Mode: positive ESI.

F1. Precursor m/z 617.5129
> [69.0901,6]
> [81.0702,11] = C6H9+
> [88.9916,6]
> [89.0594,6]
> [93.0691,9] = C7H9+
> [95.0847,16] = C7H11+
> [97.1032,8]
> [105.0701,8] = C8H9+
> [123.1176,5]
> [135.1158,9] = C10H15+
> [145.0278,14] = C9H5O2+
> [161.1323,7] = C12H17+
> [163.1466,9]
> [177.0541,100] = C10H9O3+
> [178.0601,9]
> [334.1085,9]
> [336.1216,24]
> [388.3639,6]
> [525.4734,6]
> [533.4267,6]
> [615.4856,6]
> [617.5153,37] = precursor
Result: Ion formula C39H69O5+; adduct and structure open. Estimated probability 0.94. It comes off at 1610 s.

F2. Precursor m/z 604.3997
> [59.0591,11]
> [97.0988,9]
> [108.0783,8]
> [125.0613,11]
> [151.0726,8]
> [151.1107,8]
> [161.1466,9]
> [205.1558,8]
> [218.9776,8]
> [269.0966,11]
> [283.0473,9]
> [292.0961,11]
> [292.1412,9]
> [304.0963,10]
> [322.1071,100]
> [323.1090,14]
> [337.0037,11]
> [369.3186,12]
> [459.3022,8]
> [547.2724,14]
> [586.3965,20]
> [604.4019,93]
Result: No annotation. It comes off at 1610 s.

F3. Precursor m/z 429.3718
> [55.0546,7] = C4H7+
> [57.0695,14] = C4H9+
> [69.0704,5] = C5H9+
> [71.0849,9] = C5H11+
> [81.0695,7] = C6H9+
> [83.0854,6] = C6H11+
> [85.1004,8] = C6H13+
> [122.0736,6]
> [137.0936,7]
> [149.0975,12]
> [163.1116,15] = C11H15O+
> [165.0909,100] = C10H13O2+
> [166.0944,16]
> [167.0694,7]
> [175.1114,6] = C12H15O+
> [177.0896,17] = C11H13O2+
> [189.0932,6]
> [191.1073,6]
> [203.1066,6] = C13H15O2+
> [205.1210,9] = C13H17O2+
> [219.1375,6] = C14H19O2+
> [429.3728,43] = precursor
Result: Ion formula C29H49O2+; adduct and structure open. Estimated probability 0.99. It comes off at 1611 s.

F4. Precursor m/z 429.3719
> [57.0707,19] = C4H9+
> [69.0698,7] = C5H9+
> [81.0697,12] = C6H9+
> [83.0858,6] = C6H11+
> [95.0854,8] = C7H11+
> [121.0661,6]
> [121.0997,7]
> [135.0797,12] = C9H11O+
> [149.0954,10] = C10H13O+
> [151.0754,8] = C9H11O2+
> [159.1161,6] = C12H15+
> [163.1097,15]
> [164.0829,8]
> [165.0905,100] = C10H13O2+
> [166.0934,7]
> [167.0728,11]
> [177.0929,20]
> [177.1251,7]
> [191.1053,9] = C12H15O2+
> [205.1215,5] = C13H17O2+
> [219.1346,5]
> [429.3726,46] = precursor
Result: Ion formula C29H49O2+; adduct and structure open. Estimated probability 0.99. It comes off at 1611 s.

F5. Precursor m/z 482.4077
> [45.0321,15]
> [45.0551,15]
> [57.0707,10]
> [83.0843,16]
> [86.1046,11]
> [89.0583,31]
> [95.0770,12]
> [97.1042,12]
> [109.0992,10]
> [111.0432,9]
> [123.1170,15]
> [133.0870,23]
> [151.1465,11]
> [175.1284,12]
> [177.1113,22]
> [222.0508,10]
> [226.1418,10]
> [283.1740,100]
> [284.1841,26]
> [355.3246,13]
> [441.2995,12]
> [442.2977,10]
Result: No annotation. It comes off at 1612 s.

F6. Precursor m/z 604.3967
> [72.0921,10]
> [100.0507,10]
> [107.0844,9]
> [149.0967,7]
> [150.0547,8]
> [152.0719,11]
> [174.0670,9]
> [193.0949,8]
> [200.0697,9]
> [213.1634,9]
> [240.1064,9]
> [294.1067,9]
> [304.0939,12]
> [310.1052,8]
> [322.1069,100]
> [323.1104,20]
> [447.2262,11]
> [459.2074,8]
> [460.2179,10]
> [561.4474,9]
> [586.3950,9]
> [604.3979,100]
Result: Not annotated. It comes off at 1613 s.

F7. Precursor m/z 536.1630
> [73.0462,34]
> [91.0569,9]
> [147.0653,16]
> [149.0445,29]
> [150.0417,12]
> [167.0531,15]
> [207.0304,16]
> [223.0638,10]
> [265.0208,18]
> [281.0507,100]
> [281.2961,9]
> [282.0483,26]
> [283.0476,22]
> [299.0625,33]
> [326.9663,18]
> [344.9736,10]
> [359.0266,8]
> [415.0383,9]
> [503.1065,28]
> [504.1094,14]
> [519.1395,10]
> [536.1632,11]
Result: No annotation. It comes off at 1614 s.

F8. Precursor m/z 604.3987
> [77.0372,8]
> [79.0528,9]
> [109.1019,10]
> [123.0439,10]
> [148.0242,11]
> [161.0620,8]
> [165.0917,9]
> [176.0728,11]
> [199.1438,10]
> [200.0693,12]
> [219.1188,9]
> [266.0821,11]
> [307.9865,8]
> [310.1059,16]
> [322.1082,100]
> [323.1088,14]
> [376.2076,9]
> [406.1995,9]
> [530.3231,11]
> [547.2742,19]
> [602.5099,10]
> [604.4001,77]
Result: Not annotated. It comes off at 1615 s.

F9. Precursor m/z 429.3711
> [57.0700,22] = C4H9+
> [71.0846,9] = C5H11+
> [81.0695,10] = C6H9+
> [95.0853,10] = C7H11+
> [107.0853,7] = C8H11+
> [119.0849,5] = C9H11+
> [121.0662,5]
> [135.0803,4] = C9H11O+
> [136.0868,7]
> [137.0971,6]
> [149.0957,11] = C10H13O+
> [151.0751,8] = C9H11O2+
> [163.1113,13] = C11H15O+
> [164.0856,5]
> [165.0908,100] = C10H13O2+
> [166.0945,8]
> [167.0701,15]
> [175.1127,5]
> [177.0916,12] = C11H13O2+
> [191.1072,7] = C12H15O2+
> [205.1206,7]
> [429.3721,32] = precursor
Result: Ion formula C29H49O2+; adduct and structure open. Likely class: Prenol lipids. Estimated probability 0.98. It comes off at 1617 s.
Possible structures for C29H48O2 [M+H]+ (probability): Cc1c(C)c2c(c(C)c1O)CCC(C)(C=CCC(C)CCCC(C)CCCC(C)C)O2: 0.26; other: 0.74

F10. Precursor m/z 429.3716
> [57.0696,14] = C4H9+
> [69.0713,5]
> [71.0855,9] = C5H11+
> [81.0701,8] = C6H9+
> [83.0857,4] = C6H11+
> [85.1017,7] = C6H13+
> [109.1016,6] = C8H13+
> [119.0851,8] = C9H11+
> [135.0799,8] = C9H11O+
> [137.0597,5] = C8H9O2+
> [137.0943,10]
> [149.0966,10] = C10H13O+
> [151.0755,6] = C9H11O2+
> [163.1118,11] = C11H15O+
> [164.0845,6]
> [165.0906,100] = C10H13O2+
> [166.0939,8]
> [167.0699,12]
> [177.0912,11] = C11H13O2+
> [191.1080,9]
> [205.1233,10]
> [429.3725,50] = precursor
Result: Ion formula C29H49O2+; adduct and structure open. Likely class: Prenol lipids. Estimated probability 0.98. It comes off at 1618 s.
Possible structures for C29H48O2 [M+H]+ (probability): Cc1c(C)c2c(c(C)c1O)CCC(C)(C=CCC(C)CCCC(C)CCCC(C)C)O2: 0.26; other: 0.74

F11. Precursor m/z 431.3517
> [57.0696,18] = C4H9+
> [71.0855,9] = C5H11+
> [81.0690,8] = C6H9+
> [85.1008,10] = C6H13+
> [95.0855,10] = C7H11+
> [109.1009,11] = C8H13+
> [137.0594,24] = C8H9O2+
> [137.0958,9] = C9H13O+
> [139.0750,10] = C8H11O2+
> [151.0757,45] = C9H11O2+
> [165.0531,22]
> [165.0907,95] = C10H13O2+
> [166.0957,18]
> [167.0697,100] = C9H11O3+
> [175.0745,8] = C11H11O2+
> [177.0886,8]
> [193.0840,10]
> [205.1196,13]
> [207.1006,15] = C12H15O3+
> [221.1176,8] = C13H17O3+
> [429.3730,22]
> [431.3509,63] = precursor
Result: Ion formula C28H47O3+; adduct and structure open. Estimated probability 0.93. It comes off at 1622 s.
Possible structures for C28H46O3 [M+H]+ (probability): CC(=CCC1=C(O)C(C)=C(C)C(=O)C1=O)CCCC(C)CCCC(C)CCCC(C)C: 0.12; CC1=C(C)C2=C(CCC(C)(CCCC(C)CCCC(C)CCCC(C)C)O2)C(=O)C1=O: 0.03; Cc1c(O)cc2c(c1C)OC(C)(CCCC(C)CCCC(C)CCCC(C)C)CC2=O: 0.03; other: 0.82

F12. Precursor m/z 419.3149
> [45.0323,1]
> [56.0297,1]
> [57.0701,29] = C4H9+
> [58.0728,1]
> [60.0564,1]
> [71.0857,31] = C5H11+
> [72.0870,3]
> [85.1017,22] = C6H13+
> [86.1054,1]
> [118.9087,1]
> [121.0288,2] = C7H5O2+
> [127.1481,9]
> [129.9325,1]
> [133.1055,1]
> [149.0226,100] = C8H5O3+
> [150.0256,8]
> [153.0531,1]
> [167.0349,4]
> [221.1365,1]
> [244.2156,1]
> [293.1740,3]
Result: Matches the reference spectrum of Diisononyl phthalate. Formula C26H42O4, ion [M+H]+, structure CC(C)CCCCCCOC(=O)c1ccccc1C(=O)OCCCCCCC(C)C. Regioisomers cannot be ruled out by MS2. Class: Benzenoids / Benzene and substituted derivatives. It comes off at 1622 s.

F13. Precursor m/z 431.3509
> [57.0699,29] = C4H9+
> [71.0857,20] = C5H11+
> [85.1014,10] = C6H13+
> [95.0848,13] = C7H11+
> [109.0652,8] = C7H9O+
> [109.1004,9] = C8H13+
> [137.0587,22] = C8H9O2+
> [151.0746,28] = C9H11O2+
> [159.0801,9] = C11H11O+
> [163.1111,8] = C11H15O+
> [164.0826,11] = C10H12O2+•
> [165.0542,15] = C9H9O3+
> [165.0905,71] = C10H13O2+
> [166.0939,13]
> [167.0705,100] = C9H11O3+
> [177.0912,13] = C11H13O2+
> [191.1091,9]
> [193.0845,11] = C11H13O3+
> [207.1014,13] = C12H15O3+
> [221.1159,12] = C13H17O3+
> [429.3721,12]
> [431.3515,54] = precursor
Result: Ion formula probably C28H47O3+. Estimated probability 0.78. It comes off at 1622 s.

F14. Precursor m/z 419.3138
> [57.0697,23] = C4H9+
> [58.0736,2]
> [71.0855,33] = C5H11+
> [72.0886,2]
> [85.1013,21] = C6H13+
> [92.0413,1]
> [93.0329,1]
> [121.0401,2]
> [122.0325,2]
> [127.1479,8] = C9H19+
> [128.1513,2]
> [149.0229,100] = C8H5O3+
> [149.9951,1]
> [150.0266,7]
> [151.0315,1]
> [167.0328,7] = C8H7O4+
> [168.0369,1]
> [293.1734,2]
Result: Formula only (level 4): ion C26H43O4+; adduct uncertain. It comes off at 1622 s.

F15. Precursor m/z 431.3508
> [55.0546,5] = C4H7+
> [57.0700,26] = C4H9+
> [69.0699,7] = C5H9+
> [71.0860,14] = C5H11+
> [83.0864,6]
> [85.1002,6] = C6H13+
> [137.0590,32] = C8H9O2+
> [149.0594,7] = C9H9O2+
> [151.0746,33] = C9H11O2+
> [161.0591,11] = C10H9O2+
> [161.0948,6] = C11H13O+
> [165.0550,17] = C9H9O3+
> [165.0909,40] = C10H13O2+
> [167.0702,100] = C9H11O3+
> [168.0742,11]
> [177.0921,6]
> [181.0875,9]
> [193.0866,9]
> [207.0997,13]
> [221.1174,10] = C13H17O3+
> [429.3729,8]
> [431.3515,66] = precursor
Result: Ion formula probably C28H47O3+. Estimated probability 0.78. It comes off at 1624 s.

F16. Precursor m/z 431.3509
> [55.0535,11] = C4H7+
> [57.0694,29] = C4H9+
> [69.0703,9] = C5H9+
> [71.0852,18] = C5H11+
> [81.0700,9] = C6H9+
> [85.1004,14] = C6H13+
> [95.0846,13] = C7H11+
> [109.0998,8]
> [137.0592,37] = C8H9O2+
> [151.0752,40] = C9H11O2+
> [161.0597,9] = C10H9O2+
> [165.0538,23] = C9H9O3+
> [165.0901,34] = C10H13O2+
> [167.0705,100] = C9H11O3+
> [168.0732,10]
> [177.0904,10] = C11H13O2+
> [189.0915,7] = C12H13O2+
> [192.0764,7]
> [193.0855,13] = C11H13O3+
> [207.1021,10] = C12H15O3+
> [221.1164,8] = C13H17O3+
> [431.3513,62] = precursor
Result: Ion formula probably C28H47O3+. Estimated probability 0.78. It comes off at 1625 s.

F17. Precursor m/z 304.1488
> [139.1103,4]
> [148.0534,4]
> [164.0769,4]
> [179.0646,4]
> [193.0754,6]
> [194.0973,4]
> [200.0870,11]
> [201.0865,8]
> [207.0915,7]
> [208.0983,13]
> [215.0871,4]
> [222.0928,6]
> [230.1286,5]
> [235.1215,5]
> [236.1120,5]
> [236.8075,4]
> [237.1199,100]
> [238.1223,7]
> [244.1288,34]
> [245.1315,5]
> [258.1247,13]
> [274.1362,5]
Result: No annotation. It comes off at 1627 s.

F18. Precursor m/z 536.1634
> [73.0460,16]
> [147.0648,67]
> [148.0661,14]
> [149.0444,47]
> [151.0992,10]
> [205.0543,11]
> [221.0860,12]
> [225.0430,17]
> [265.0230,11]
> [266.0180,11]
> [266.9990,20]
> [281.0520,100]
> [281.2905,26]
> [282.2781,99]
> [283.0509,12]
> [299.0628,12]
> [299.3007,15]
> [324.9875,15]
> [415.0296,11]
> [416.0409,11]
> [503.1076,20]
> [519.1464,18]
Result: Not annotated. It comes off at 1627 s.

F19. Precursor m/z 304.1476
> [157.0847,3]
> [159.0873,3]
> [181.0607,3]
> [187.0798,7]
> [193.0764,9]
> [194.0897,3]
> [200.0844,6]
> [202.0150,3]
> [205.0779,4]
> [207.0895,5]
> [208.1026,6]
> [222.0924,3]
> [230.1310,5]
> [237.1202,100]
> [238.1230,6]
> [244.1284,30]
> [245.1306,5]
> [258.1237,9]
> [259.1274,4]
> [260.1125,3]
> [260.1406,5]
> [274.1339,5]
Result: Not annotated. It comes off at 1627 s.

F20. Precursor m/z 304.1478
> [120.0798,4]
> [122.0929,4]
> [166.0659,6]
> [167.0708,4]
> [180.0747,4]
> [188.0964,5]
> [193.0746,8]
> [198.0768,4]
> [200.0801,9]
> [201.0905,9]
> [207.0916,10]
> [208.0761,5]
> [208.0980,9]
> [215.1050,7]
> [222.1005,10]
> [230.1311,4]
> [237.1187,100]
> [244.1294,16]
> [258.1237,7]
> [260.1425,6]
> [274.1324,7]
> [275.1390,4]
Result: Not annotated. It comes off at 1628 s.

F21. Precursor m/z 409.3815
> [67.0735,16]
> [69.0703,24] = C5H9+
> [79.0525,19]
> [81.0700,100] = C6H9+
> [95.0847,71] = C7H11+
> [107.0857,29] = C8H11+
> [109.1014,68] = C8H13+
> [119.0847,34] = C9H11+
> [121.1002,45] = C9H13+
> [123.1173,30] = C9H15+
> [133.1004,18] = C10H13+
> [135.1169,69] = C10H15+
> [137.1317,76] = C10H17+
> [138.1352,17]
> [145.1006,28] = C11H13+
> [149.1327,18] = C11H17+
> [159.1176,27]
> [189.1644,19]
> [195.1229,27]
> [203.1830,16]
> [259.2447,25]
> [409.3811,97] = precursor
Result: Ion formula C30H49+; adduct and structure open. Estimated probability 1.00. It comes off at 1628 s.

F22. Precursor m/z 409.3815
> [57.0699,22] = C4H9+
> [69.0696,22] = C5H9+
> [81.0707,30] = C6H9+
> [93.0692,18] = C7H9+
> [95.0847,75] = C7H11+
> [105.0704,10] = C8H9+
> [107.0852,9] = C8H11+
> [109.0999,21]
> [121.0995,16]
> [123.1159,29] = C9H15+
> [133.1031,11]
> [135.1156,17] = C10H15+
> [137.1320,100] = C10H17+
> [147.1161,14] = C11H15+
> [149.1326,17] = C11H17+
> [151.1490,11]
> [161.1303,9]
> [165.1609,10]
> [177.1630,15] = C13H21+
> [203.1761,12]
> [217.1951,12] = C16H25+
> [409.3822,36] = precursor
Result: Ion formula C30H49+; adduct and structure open. Estimated probability 1.00. It comes off at 1629 s.

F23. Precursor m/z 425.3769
> [69.0689,47] = C5H9+
> [93.0693,41] = C7H9+
> [95.0876,31]
> [107.0843,37] = C8H11+
> [109.1009,54] = C8H13+
> [119.0816,25]
> [121.0998,77]
> [123.1158,35] = C9H15+
> [135.1169,88] = C10H15+
> [137.1344,26]
> [147.1182,26]
> [149.1322,29] = C11H17+
> [175.1473,48] = C13H19+
> [177.1632,42] = C13H21+
> [186.8655,20]
> [187.1421,23]
> [205.1938,19] = C15H25+
> [229.1946,28] = C17H25+
> [245.2213,21]
> [299.2738,18] = C22H35+
> [407.3643,43]
> [425.3793,100] = precursor
Result: Ion formula C30H49O+; adduct and structure open. Estimated probability 1.00. It comes off at 1633 s.

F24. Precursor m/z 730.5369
> [86.0960,8] = C5H12N+
> [104.1064,1]
> [124.9997,5] = C2H6O4P+
> [184.0334,1]
> [184.0729,100] = C5H15NO4P+
> [185.0767,9]
> [186.0800,1]
> [187.0830,1]
> [278.0392,1]
> [306.1223,1]
> [592.6965,1]
> [644.6276,1]
> [730.5365,16] = precursor
Result: Fragments are those of a phosphatidylcholine. Mass fits PC 32:2, C40H76NO8P, as [M+H]+. It comes off at 1633 s.

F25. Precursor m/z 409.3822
> [67.0758,9]
> [69.0697,14] = C5H9+
> [81.0697,27] = C6H9+
> [83.0857,11] = C6H11+
> [95.0849,100] = C7H11+
> [109.0192,8]
> [109.1021,23]
> [119.0834,17]
> [123.1161,18] = C9H15+
> [133.0851,10]
> [133.0991,14]
> [137.1318,84] = C10H17+
> [145.1033,13]
> [149.1329,21] = C11H17+
> [159.1138,8]
> [177.1635,11] = C13H21+
> [215.1776,9]
> [229.1905,8]
> [231.2109,10] = C17H27+
> [271.2416,12] = C20H31+
> [407.3682,8]
> [409.3825,34] = precursor
Result: Ion formula C30H49+; adduct and structure open. Estimated probability 0.98. It comes off at 1636 s.

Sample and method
Organism: Nepenthes x ventrata
MS platform: Bruker Daltonics maXis series
Material: pitcher tissue
Treatment: fed Drosophila melanogaster
Method: concentrated injection, positive mode
Time: 72 h
Extract: polar (methanol buffer)
Dataset: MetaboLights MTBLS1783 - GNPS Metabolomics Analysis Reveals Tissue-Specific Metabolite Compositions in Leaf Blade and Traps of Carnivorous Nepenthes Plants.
Tags: GNPS Metabolomics MetaboLights
